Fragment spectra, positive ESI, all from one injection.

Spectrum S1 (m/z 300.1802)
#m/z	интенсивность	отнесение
74.0970	100
95.0859	19	C7H11+
99.0445	20	C5H7O2+
107.0859	19	C8H11+ (C7H15NO5 lost)
135.1167	39	C10H15+ (C5H11NO5 lost)
163.1117	53	C11H15O+ (C4H11NO4 lost)
183.1014	35	C10H15O3+ (C5H11NO2 lost)
227.1277	88	C12H19O4+ (C3H7NO lost)
265.1427	25	C15H21O4+ (H2O + NH3 lost)
283.1542	40	C15H23O5+ (NH3 lost)
Interpretation: Ion formula C15H26NO5+; adduct and structure open. Observed at 200 s.

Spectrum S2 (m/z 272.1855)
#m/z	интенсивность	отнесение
74.0970	12
83.0496	17	C5H7O+ (C9H19NO3 lost)
99.0443	14	C5H7O2+ (C9H19NO2 lost)
127.0754	100	C7H11O2+ (C7H15NO2 lost)
153.0907	14	C9H13O2+ (C5H13NO2 lost)
169.0857	13	C9H13O3+ (C5H13NO lost)
209.1534	11	C13H21O2+ (CH5NO2 lost)
221.1535	11
237.1480	30	C14H21O3+ (H2O + NH3 lost)
239.1635	21
Interpretation: C14H26NO4+; most likely C14H22O4 as [M+NH4]+. No structure assigned. Observed at 202 s.

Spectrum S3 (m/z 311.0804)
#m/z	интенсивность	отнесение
92.0498	15	C6H6N+
108.0446	31	C6H6NO+
155.0687	4
156.0111	61	C6H6NO2S+ (C6H9N3O2 lost)
156.0766	68	C6H10N3O2+ (C6H5NO2S lost)
157.0148	4
157.0798	5
218.0227	11	C6H8N3O4S+ (C6H7N lost)
245.1029	17	C12H13N4O2+ (H2O2S lost)
311.0803	100	C12H15N4O4S+ precursor
Interpretation: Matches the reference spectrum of Sulfadimethoxine. Formula C12H14N4O4S, ion [M+H]+, structure c1cc(N)ccc1S(=O)(=O)Nc1cc(OC)nc(OC)n1. The isomer Sulfadoxine (COc1ncnc(NS(=O)(=O)c2ccc(N)cc2)c1OC) fits about as well. (Benzenoids / Benzene and substituted derivatives). Observed at 204 s.

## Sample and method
Species: Homo sapiens
MS platform: Q Exactive
Study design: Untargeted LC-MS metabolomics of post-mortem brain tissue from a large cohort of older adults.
Material: brain tissue
Dataset: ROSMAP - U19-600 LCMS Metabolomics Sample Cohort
